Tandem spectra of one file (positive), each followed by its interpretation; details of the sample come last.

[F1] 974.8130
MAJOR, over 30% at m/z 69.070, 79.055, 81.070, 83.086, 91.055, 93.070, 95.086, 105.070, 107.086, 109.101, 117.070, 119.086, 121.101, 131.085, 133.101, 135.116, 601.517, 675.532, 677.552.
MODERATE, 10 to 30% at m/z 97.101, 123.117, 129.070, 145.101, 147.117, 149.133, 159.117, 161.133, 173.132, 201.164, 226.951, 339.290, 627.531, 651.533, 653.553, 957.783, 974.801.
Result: Level 3: TG 60:9 | C63H104O6 | [M+NH4]+. tR 15.7 min.
Fragment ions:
  m/z 69.070 C5H9+
  m/z 79.055 C6H7+
  m/z 81.070 C6H9+
  m/z 83.086 C6H11+
  m/z 91.055 C7H7+
  m/z 93.070 C7H9+
  m/z 95.086 C7H11+
  m/z 97.101 C7H13+
  m/z 105.070 C8H9+
  m/z 107.086 C8H11+
  m/z 109.101 C8H13+
  m/z 117.070 C9H9+
  m/z 119.086 C9H11+
  m/z 121.101 C9H13+
  m/z 123.117 C9H15+
  m/z 129.070 C10H9+
  m/z 131.085 C10H11+
  m/z 133.101 C10H13+
  m/z 135.116 C10H15+
  m/z 145.101 C11H13+
  m/z 147.117 C11H15+
  m/z 149.133 C11H17+
  m/z 159.117 C12H15+
  m/z 161.133 C12H17+
  m/z 173.132 C13H17+
  m/z 201.164 C15H21+
  m/z 339.290 C21H39O3+
  m/z 601.517 C39H69O4+
  m/z 651.533 C43H71O4+
  m/z 653.553 C43H73O4+
  m/z 677.552 C45H73O4+

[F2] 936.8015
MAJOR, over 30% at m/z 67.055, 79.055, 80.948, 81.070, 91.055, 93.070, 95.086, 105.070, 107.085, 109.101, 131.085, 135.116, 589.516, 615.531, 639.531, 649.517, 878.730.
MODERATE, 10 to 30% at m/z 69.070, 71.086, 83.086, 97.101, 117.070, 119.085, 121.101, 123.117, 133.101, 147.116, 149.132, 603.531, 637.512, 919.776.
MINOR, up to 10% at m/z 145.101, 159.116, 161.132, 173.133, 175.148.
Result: Lipid: TG 57:7 (C60H102O6, [M+NH4]+). tR 15.8 min.
Fragment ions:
  m/z 67.055 C5H7+
  m/z 69.070 C5H9+
  m/z 71.086 C5H11+
  m/z 79.055 C6H7+
  m/z 81.070 C6H9+
  m/z 83.086 C6H11+
  m/z 91.055 C7H7+
  m/z 93.070 C7H9+
  m/z 95.086 C7H11+
  m/z 97.101 C7H13+
  m/z 105.070 C8H9+
  m/z 107.085 C8H11+
  m/z 109.101 C8H13+
  m/z 117.070 C9H9+
  m/z 119.085 C9H11+
  m/z 121.101 C9H13+
  m/z 123.117 C9H15+
  m/z 131.085 C10H11+
  m/z 133.101 C10H13+
  m/z 135.116 C10H15+
  m/z 145.101 C11H13+
  m/z 147.116 C11H15+
  m/z 149.132 C11H17+
  m/z 159.116 C12H15+
  m/z 173.133 C13H17+
  m/z 175.148 C13H19+
  m/z 649.517 C43H69O4+
  m/z 919.776 C60H103O6+ loss of NH3

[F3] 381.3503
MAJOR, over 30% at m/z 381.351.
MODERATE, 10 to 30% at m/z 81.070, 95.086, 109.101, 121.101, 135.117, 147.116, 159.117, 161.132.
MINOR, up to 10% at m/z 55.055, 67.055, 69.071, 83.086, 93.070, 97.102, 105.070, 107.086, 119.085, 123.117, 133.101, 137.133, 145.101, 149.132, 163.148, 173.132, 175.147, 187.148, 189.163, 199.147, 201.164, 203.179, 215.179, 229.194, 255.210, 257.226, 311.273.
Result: Composition C28H45+; not identified further. tR 16.0 min.
Fragment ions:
  m/z 55.055 C4H7+
  m/z 67.055 C5H7+
  m/z 69.071 C5H9+
  m/z 81.070 C6H9+
  m/z 83.086 C6H11+
  m/z 93.070 C7H9+
  m/z 95.086 C7H11+
  m/z 97.102 C7H13+
  m/z 105.070 C8H9+
  m/z 107.086 C8H11+
  m/z 109.101 C8H13+
  m/z 119.085 C9H11+
  m/z 121.101 C9H13+
  m/z 123.117 C9H15+
  m/z 133.101 C10H13+
  m/z 135.117 C10H15+
  m/z 137.133 C10H17+
  m/z 145.101 C11H13+
  m/z 147.116 C11H15+
  m/z 149.132 C11H17+
  m/z 159.117 C12H15+
  m/z 161.132 C12H17+
  m/z 163.148 C12H19+
  m/z 173.132 C13H17+
  m/z 187.148 C14H19+
  m/z 199.147 C15H19+
  m/z 201.164 C15H21+
  m/z 203.179 C15H23+
  m/z 215.179 C16H23+
  m/z 229.194 C17H25+
  m/z 257.226 C19H29+
  m/z 311.273 C23H35+ loss of C5H10
  m/z 381.351 C28H45+ precursor

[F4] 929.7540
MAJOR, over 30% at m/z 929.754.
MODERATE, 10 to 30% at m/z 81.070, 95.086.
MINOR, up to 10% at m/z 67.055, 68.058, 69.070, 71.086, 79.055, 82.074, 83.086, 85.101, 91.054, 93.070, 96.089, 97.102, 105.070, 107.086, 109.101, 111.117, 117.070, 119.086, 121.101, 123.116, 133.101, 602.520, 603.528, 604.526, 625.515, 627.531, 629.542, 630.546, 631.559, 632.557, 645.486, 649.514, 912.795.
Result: Tentative composition C59H102NaO6+. tR 16.1 min.
Fragment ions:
  m/z 67.055 C5H7+
  m/z 69.070 C5H9+
  m/z 71.086 C5H11+
  m/z 79.055 C6H7+
  m/z 81.070 C6H9+
  m/z 83.086 C6H11+
  m/z 85.101 C6H13+
  m/z 91.054 C7H7+
  m/z 93.070 C7H9+
  m/z 95.086 C7H11+
  m/z 97.102 C7H13+
  m/z 105.070 C8H9+
  m/z 107.086 C8H11+
  m/z 109.101 C8H13+
  m/z 111.117 C8H15+
  m/z 117.070 C9H9+
  m/z 119.086 C9H11+
  m/z 121.101 C9H13+
  m/z 133.101 C10H13+
  m/z 625.515 C39H70NaO4+
  m/z 627.531 C39H72NaO4+
  m/z 645.486 C41H66NaO4+
  m/z 929.754 C59H102NaO6+ precursor

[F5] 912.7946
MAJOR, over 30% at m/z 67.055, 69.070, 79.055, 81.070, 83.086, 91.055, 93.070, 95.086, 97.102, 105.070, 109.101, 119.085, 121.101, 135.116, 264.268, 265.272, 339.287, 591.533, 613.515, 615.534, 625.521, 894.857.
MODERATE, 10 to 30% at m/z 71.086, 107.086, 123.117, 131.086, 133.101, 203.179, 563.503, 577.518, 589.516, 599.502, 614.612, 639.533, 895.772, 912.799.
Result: Composition C58H106NO6+; not identified further. tR 16.1 min.
Fragment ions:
  m/z 67.055 C5H7+
  m/z 69.070 C5H9+
  m/z 71.086 C5H11+
  m/z 79.055 C6H7+
  m/z 81.070 C6H9+
  m/z 83.086 C6H11+
  m/z 91.055 C7H7+
  m/z 93.070 C7H9+
  m/z 95.086 C7H11+
  m/z 97.102 C7H13+
  m/z 105.070 C8H9+
  m/z 107.086 C8H11+
  m/z 109.101 C8H13+
  m/z 119.085 C9H11+
  m/z 121.101 C9H13+
  m/z 123.117 C9H15+
  m/z 131.086 C10H11+
  m/z 133.101 C10H13+
  m/z 135.116 C10H15+
  m/z 203.179 C15H23+
  m/z 264.268 C18H34N+
  m/z 563.503 C36H67O4+
  m/z 577.518 C37H69O4+
  m/z 591.533 C38H71O4+
  m/z 599.502 C39H67O4+
  m/z 614.612 C38H80NO4+
  m/z 615.534 C40H71O4+
  m/z 625.521 C41H69O4+
  m/z 639.533 C42H71O4+
  m/z 895.772 C58H103O6+ loss of NH3
  m/z 912.799 C58H106NO6+ precursor

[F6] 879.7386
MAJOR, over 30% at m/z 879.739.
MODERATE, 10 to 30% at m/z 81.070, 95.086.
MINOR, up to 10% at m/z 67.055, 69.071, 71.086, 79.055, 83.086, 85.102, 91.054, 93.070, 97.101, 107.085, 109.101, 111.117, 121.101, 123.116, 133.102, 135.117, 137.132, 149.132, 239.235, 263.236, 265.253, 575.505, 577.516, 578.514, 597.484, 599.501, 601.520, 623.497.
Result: C55H100NaO6+; most likely C55H100O6 as [M+Na]+. No structure assigned. tR 16.1 min.
Fragment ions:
  m/z 67.055 C5H7+
  m/z 69.071 C5H9+
  m/z 71.086 C5H11+
  m/z 79.055 C6H7+
  m/z 81.070 C6H9+
  m/z 83.086 C6H11+
  m/z 85.102 C6H13+
  m/z 91.054 C7H7+
  m/z 93.070 C7H9+
  m/z 95.086 C7H11+
  m/z 97.101 C7H13+
  m/z 107.085 C8H11+
  m/z 109.101 C8H13+
  m/z 111.117 C8H15+
  m/z 121.101 C9H13+
  m/z 123.116 C9H15+
  m/z 133.102 C10H13+
  m/z 135.117 C10H15+
  m/z 137.132 C10H17+
  m/z 149.132 C11H17+
  m/z 263.236 C16H32NaO+
  m/z 265.253 C18H33O+
  m/z 575.505 C37H67O4+
  m/z 577.516 C35H70NaO4+
  m/z 597.484 C37H66NaO4+
  m/z 599.501 C37H68NaO4+
  m/z 879.739 C55H100NaO6+ precursor

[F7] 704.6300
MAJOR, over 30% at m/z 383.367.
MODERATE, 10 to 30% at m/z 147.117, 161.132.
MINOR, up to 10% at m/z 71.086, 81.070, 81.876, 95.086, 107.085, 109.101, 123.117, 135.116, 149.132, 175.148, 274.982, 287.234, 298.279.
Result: C48H82NO2+; most likely C48H78O2 as [M+NH4]+. No structure assigned. Likely class: Steroids and steroid derivatives. tR 16.2 min.
Fragment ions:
  m/z 71.086 C5H11+
  m/z 95.086 C7H11+
  m/z 107.085 C8H11+
  m/z 109.101 C8H13+
  m/z 123.117 C9H15+
  m/z 135.116 C10H15+
  m/z 147.117 C11H15+
  m/z 149.132 C11H17+
  m/z 161.132 C12H17+
  m/z 175.148 C13H19+
  m/z 383.367 C28H47+
Candidates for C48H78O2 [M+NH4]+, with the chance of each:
  CCCCCC=CCC=CCC=CCCCCCCC(=O)OC1CCC2(C)C(=CCC3C2CCC2(C)C(C(C)C=CC(C)C(C)C)CCC32)C1, p=0.50
  CCC=CCC=CCC=CCC=CCCCCCC(=O)OC1CCC2(C)C(=CCC3C2CCC2(C)C(C(C)CCC(CC)C(C)C)CCC32)C1, p=0.06
  not listed, p=0.44

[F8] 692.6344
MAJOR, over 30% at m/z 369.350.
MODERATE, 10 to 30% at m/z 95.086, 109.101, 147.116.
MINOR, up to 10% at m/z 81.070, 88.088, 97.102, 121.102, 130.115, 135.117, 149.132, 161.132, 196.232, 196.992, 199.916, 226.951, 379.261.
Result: [M+NH4]+ of CE 20:3, C47H78O2 (rule-based lipid annotation). tR 16.4 min.
Fragment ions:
  m/z 81.070 C6H9+
  m/z 95.086 C7H11+
  m/z 97.102 C7H13+
  m/z 109.101 C8H13+
  m/z 121.102 C9H13+
  m/z 135.117 C10H15+
  m/z 147.116 C11H15+
  m/z 149.132 C11H17+
  m/z 161.132 C12H17+
  m/z 369.350 C27H45+

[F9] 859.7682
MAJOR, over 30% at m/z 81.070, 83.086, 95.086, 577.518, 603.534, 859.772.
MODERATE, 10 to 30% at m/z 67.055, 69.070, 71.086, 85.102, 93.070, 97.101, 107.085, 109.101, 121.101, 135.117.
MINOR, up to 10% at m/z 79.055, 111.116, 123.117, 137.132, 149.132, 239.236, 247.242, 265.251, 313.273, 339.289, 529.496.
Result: C55H103O6+; most likely C55H102O6 as [M+H]+. No structure assigned. tR 16.4 min.
Fragment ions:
  m/z 67.055 C5H7+
  m/z 69.070 C5H9+
  m/z 71.086 C5H11+
  m/z 79.055 C6H7+
  m/z 81.070 C6H9+
  m/z 83.086 C6H11+
  m/z 85.102 C6H13+
  m/z 93.070 C7H9+
  m/z 95.086 C7H11+
  m/z 97.101 C7H13+
  m/z 107.085 C8H11+
  m/z 109.101 C8H13+
  m/z 111.116 C8H15+
  m/z 121.101 C9H13+
  m/z 123.117 C9H15+
  m/z 135.117 C10H15+
  m/z 149.132 C11H17+
  m/z 247.242 C18H31+
  m/z 313.273 C19H37O3+
  m/z 339.289 C21H39O3+
  m/z 577.518 C37H69O4+
  m/z 603.534 C39H71O4+
  m/z 859.772 C55H103O6+ precursor

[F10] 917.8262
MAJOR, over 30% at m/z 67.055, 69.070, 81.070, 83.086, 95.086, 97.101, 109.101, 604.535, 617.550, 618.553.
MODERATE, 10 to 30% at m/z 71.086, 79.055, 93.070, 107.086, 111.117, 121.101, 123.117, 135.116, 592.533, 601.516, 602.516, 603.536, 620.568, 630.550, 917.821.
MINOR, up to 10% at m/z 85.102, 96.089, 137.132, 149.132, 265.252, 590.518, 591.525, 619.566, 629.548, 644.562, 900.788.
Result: Composition C57H109N2O6+; not identified further. This ion alone may not settle the call. tR 16.5 min.
Fragment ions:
  m/z 67.055 C5H7+
  m/z 69.070 C5H9+
  m/z 71.086 C5H11+
  m/z 79.055 C6H7+
  m/z 81.070 C6H9+
  m/z 83.086 C6H11+
  m/z 85.102 C6H13+
  m/z 93.070 C7H9+
  m/z 95.086 C7H11+
  m/z 97.101 C7H13+
  m/z 107.086 C8H11+
  m/z 109.101 C8H13+
  m/z 111.117 C8H15+
  m/z 121.101 C9H13+
  m/z 123.117 C9H15+
  m/z 135.116 C10H15+
  m/z 137.132 C10H17+
  m/z 149.132 C11H17+
  m/z 265.252 C18H33O+
  m/z 590.518 C37H68NO4+
  m/z 592.533 C37H70NO4+
  m/z 601.516 C34H69N2O6+
  m/z 602.516 C38H68NO4+
  m/z 603.536 C39H71O4+
  m/z 917.821 C57H109N2O6+ precursor

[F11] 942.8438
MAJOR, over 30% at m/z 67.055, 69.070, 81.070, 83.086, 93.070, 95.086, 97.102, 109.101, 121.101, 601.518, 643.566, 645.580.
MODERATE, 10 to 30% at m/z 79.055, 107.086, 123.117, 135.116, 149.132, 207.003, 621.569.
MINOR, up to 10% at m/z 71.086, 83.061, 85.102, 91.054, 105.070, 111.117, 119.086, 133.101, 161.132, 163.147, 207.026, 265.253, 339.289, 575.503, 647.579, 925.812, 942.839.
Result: Lipid: TG 57:4 (C60H108O6, [M+NH4]+). tR 16.5 min.
Fragment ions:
  m/z 67.055 C5H7+
  m/z 69.070 C5H9+
  m/z 71.086 C5H11+
  m/z 79.055 C6H7+
  m/z 81.070 C6H9+
  m/z 83.086 C6H11+
  m/z 85.102 C6H13+
  m/z 91.054 C7H7+
  m/z 93.070 C7H9+
  m/z 95.086 C7H11+
  m/z 97.102 C7H13+
  m/z 105.070 C8H9+
  m/z 107.086 C8H11+
  m/z 109.101 C8H13+
  m/z 111.117 C8H15+
  m/z 119.086 C9H11+
  m/z 121.101 C9H13+
  m/z 123.117 C9H15+
  m/z 133.101 C10H13+
  m/z 135.116 C10H15+
  m/z 149.132 C11H17+
  m/z 161.132 C12H17+
  m/z 265.253 C18H33O+
  m/z 339.289 C21H39O3+
  m/z 575.503 C37H67O4+
  m/z 601.518 C39H69O4+
  m/z 643.566 C42H75O4+
  m/z 645.580 C42H77O4+
  m/z 942.839 C60H112NO6+ precursor

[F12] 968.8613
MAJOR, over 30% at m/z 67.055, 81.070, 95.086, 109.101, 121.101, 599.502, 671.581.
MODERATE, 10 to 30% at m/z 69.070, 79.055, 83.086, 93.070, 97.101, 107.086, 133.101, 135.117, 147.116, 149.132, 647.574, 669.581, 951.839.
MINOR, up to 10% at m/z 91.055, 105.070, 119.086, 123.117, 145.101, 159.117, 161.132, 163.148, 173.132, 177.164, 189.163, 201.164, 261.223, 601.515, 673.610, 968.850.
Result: [M+NH4]+ of TG 59:5, C62H110O6 (rule-based lipid annotation). tR 16.5 min.
Fragment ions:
  m/z 67.055 C5H7+
  m/z 69.070 C5H9+
  m/z 79.055 C6H7+
  m/z 81.070 C6H9+
  m/z 83.086 C6H11+
  m/z 91.055 C7H7+
  m/z 93.070 C7H9+
  m/z 95.086 C7H11+
  m/z 97.101 C7H13+
  m/z 105.070 C8H9+
  m/z 107.086 C8H11+
  m/z 109.101 C8H13+
  m/z 119.086 C9H11+
  m/z 121.101 C9H13+
  m/z 123.117 C9H15+
  m/z 133.101 C10H13+
  m/z 135.117 C10H15+
  m/z 145.101 C11H13+
  m/z 147.116 C11H15+
  m/z 149.132 C11H17+
  m/z 159.117 C12H15+
  m/z 161.132 C12H17+
  m/z 163.148 C12H19+
  m/z 173.132 C13H17+
  m/z 177.164 C13H21+
  m/z 189.163 C14H21+
  m/z 201.164 C15H21+
  m/z 599.502 C39H67O4+
  m/z 669.581 C44H77O4+
  m/z 673.610 C44H81O4+
  m/z 951.839 C62H111O6+ loss of NH3

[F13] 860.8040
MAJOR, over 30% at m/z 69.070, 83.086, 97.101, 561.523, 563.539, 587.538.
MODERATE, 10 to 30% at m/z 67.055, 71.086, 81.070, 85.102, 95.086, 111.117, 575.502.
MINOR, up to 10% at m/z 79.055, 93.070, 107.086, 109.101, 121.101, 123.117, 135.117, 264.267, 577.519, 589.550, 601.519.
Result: C55H106NO5+; most likely C55H102O5 as [M+NH4]+. No structure assigned. tR 16.5 min.
Fragment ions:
  m/z 67.055 C5H7+
  m/z 69.070 C5H9+
  m/z 71.086 C5H11+
  m/z 81.070 C6H9+
  m/z 83.086 C6H11+
  m/z 85.102 C6H13+
  m/z 93.070 C7H9+
  m/z 95.086 C7H11+
  m/z 97.101 C7H13+
  m/z 107.086 C8H11+
  m/z 109.101 C8H13+
  m/z 111.117 C8H15+
  m/z 121.101 C9H13+
  m/z 123.117 C9H15+
  m/z 135.117 C10H15+
  m/z 561.523 C37H69O3+
  m/z 563.539 C37H71O3+
  m/z 575.502 C37H67O4+
  m/z 587.538 C39H71O3+

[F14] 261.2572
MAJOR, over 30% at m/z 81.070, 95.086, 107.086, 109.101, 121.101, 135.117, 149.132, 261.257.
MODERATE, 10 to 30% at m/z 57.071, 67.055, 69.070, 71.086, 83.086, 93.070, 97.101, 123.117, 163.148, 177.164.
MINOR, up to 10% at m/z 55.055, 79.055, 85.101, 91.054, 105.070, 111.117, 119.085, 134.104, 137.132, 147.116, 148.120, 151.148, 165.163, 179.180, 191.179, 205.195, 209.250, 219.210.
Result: Composition C19H33+; not identified further. tR 16.7 min.
Fragment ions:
  m/z 55.055 C4H7+
  m/z 57.071 C4H9+
  m/z 67.055 C5H7+
  m/z 69.070 C5H9+
  m/z 71.086 C5H11+
  m/z 79.055 C6H7+
  m/z 81.070 C6H9+
  m/z 83.086 C6H11+
  m/z 85.101 C6H13+
  m/z 91.054 C7H7+
  m/z 93.070 C7H9+
  m/z 95.086 C7H11+
  m/z 97.101 C7H13+
  m/z 107.086 C8H11+
  m/z 109.101 C8H13+
  m/z 111.117 C8H15+
  m/z 121.101 C9H13+
  m/z 123.117 C9H15+
  m/z 135.117 C10H15+
  m/z 137.132 C10H17+
  m/z 149.132 C11H17+
  m/z 163.148 C12H19+ loss of C7H14
  m/z 165.163 C12H21+ loss of C7H12
  m/z 177.164 C13H21+ loss of C6H12
  m/z 179.180 C13H23+ loss of C6H10
  m/z 205.195 C15H25+ loss of C4H8
  m/z 261.257 C19H33+ precursor

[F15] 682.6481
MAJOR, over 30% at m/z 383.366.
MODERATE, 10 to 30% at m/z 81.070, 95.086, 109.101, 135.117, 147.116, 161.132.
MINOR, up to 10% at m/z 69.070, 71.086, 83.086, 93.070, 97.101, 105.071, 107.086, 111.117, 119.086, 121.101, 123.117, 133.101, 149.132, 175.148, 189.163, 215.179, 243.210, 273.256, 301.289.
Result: [M+NH4]+ of C46H80O2: SE 28:1/18:1, CCCCCCCCC=CCCCCCCCC(=O)OC1CCC2(C)C(=CCC3C2CCC2(C)C(C(C)CCC(C)C(C)C)CCC32)C1, or an isomer much like it. tR 16.7 min.
Fragment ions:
  m/z 69.070 C5H9+
  m/z 81.070 C6H9+
  m/z 95.086 C7H11+
  m/z 109.101 C8H13+
  m/z 121.101 C9H13+
  m/z 123.117 C9H15+
  m/z 135.117 C10H15+
  m/z 147.116 C11H15+
  m/z 149.132 C11H17+
  m/z 161.132 C12H17+
  m/z 175.148 C13H19+
  m/z 383.366 C28H47+
Candidates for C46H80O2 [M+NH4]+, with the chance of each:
  SE 28:1/18:1, CCCCCCCCC=CCCCCCCCC(=O)OC1CCC2(C)C(=CCC3C2CCC2(C)C(C(C)CCC(C)C(C)C)CCC32)C1, p=0.12
  CCCCCCCCCC=CCCCCCC(=O)OC1CCC2(C)C(=CCC3C2CCC2(C)C(C(C)CCC(CC)C(C)C)CCC32)C1, p=0.04
  not listed, p=0.84

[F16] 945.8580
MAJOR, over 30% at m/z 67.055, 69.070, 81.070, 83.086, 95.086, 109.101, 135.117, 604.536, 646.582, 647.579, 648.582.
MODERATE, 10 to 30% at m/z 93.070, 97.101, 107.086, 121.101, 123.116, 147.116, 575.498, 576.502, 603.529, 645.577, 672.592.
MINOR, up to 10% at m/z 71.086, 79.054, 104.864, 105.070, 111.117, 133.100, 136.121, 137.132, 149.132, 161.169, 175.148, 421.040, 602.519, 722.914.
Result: Composition C59H113N2O6+; not identified further. This ion alone may not settle the call. tR 16.7 min.
Fragment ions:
  m/z 67.055 C5H7+
  m/z 69.070 C5H9+
  m/z 71.086 C5H11+
  m/z 79.054 C6H7+
  m/z 81.070 C6H9+
  m/z 83.086 C6H11+
  m/z 93.070 C7H9+
  m/z 95.086 C7H11+
  m/z 97.101 C7H13+
  m/z 105.070 C8H9+
  m/z 107.086 C8H11+
  m/z 109.101 C8H13+
  m/z 111.117 C8H15+
  m/z 121.101 C9H13+
  m/z 123.116 C9H15+
  m/z 133.100 C10H13+
  m/z 135.117 C10H15+
  m/z 137.132 C10H17+
  m/z 147.116 C11H15+
  m/z 149.132 C11H17+
  m/z 175.148 C13H19+
  m/z 575.498 C32H67N2O6+
  m/z 576.502 C36H66NO4+
  m/z 603.529 C34H71N2O6+
  m/z 645.577 C37H77N2O6+
  m/z 648.582 C40H76N2O4+•
  m/z 672.592 C43H78NO4+

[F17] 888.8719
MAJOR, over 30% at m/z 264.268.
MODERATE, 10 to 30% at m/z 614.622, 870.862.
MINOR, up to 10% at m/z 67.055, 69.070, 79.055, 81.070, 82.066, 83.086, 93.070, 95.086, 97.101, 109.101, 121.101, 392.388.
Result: C58H114NO4+; most likely C58H113NO4 as [M+H]+. No structure assigned. tR 16.7 min.
Fragment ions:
  m/z 81.070 C6H9+
  m/z 82.066 C5H8N+
  m/z 95.086 C7H11+
  m/z 264.268 C18H34N+
  m/z 392.388 C26H50NO+
  m/z 614.622 C42H80NO+
  m/z 870.862 C58H112NO3+ loss of H2O
Candidates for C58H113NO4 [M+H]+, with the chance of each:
  CCCCCCCCCCCCCC=CC(O)C(COC(=O)CCCCCCCCCCCCCCC)NC(=O)CCCCCCCCCCCCCCCCCCCCCCC (in silico), p=0.20
  not listed, p=0.80

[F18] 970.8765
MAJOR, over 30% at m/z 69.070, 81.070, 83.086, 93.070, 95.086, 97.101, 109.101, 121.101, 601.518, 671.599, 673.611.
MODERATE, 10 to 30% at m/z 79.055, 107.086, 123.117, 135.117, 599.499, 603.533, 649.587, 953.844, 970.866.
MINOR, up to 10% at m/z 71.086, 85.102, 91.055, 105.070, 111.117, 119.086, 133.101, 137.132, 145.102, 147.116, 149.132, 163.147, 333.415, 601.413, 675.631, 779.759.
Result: Lipid: TG 59:4 (C62H112O6, [M+NH4]+). tR 16.8 min.
Fragment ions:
  m/z 69.070 C5H9+
  m/z 71.086 C5H11+
  m/z 79.055 C6H7+
  m/z 81.070 C6H9+
  m/z 83.086 C6H11+
  m/z 85.102 C6H13+
  m/z 91.055 C7H7+
  m/z 93.070 C7H9+
  m/z 95.086 C7H11+
  m/z 97.101 C7H13+
  m/z 105.070 C8H9+
  m/z 107.086 C8H11+
  m/z 109.101 C8H13+
  m/z 111.117 C8H15+
  m/z 119.086 C9H11+
  m/z 121.101 C9H13+
  m/z 123.117 C9H15+
  m/z 133.101 C10H13+
  m/z 135.117 C10H15+
  m/z 137.132 C10H17+
  m/z 145.102 C11H13+
  m/z 147.116 C11H15+
  m/z 149.132 C11H17+
  m/z 163.147 C12H19+
  m/z 601.518 C39H69O4+
  m/z 603.533 C39H71O4+
  m/z 671.599 C44H79O4+
  m/z 673.611 C44H81O4+
  m/z 675.631 C44H83O4+

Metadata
Organism or sample type: Homo sapiens
Instrument: Q-Exactive HF
Dataset: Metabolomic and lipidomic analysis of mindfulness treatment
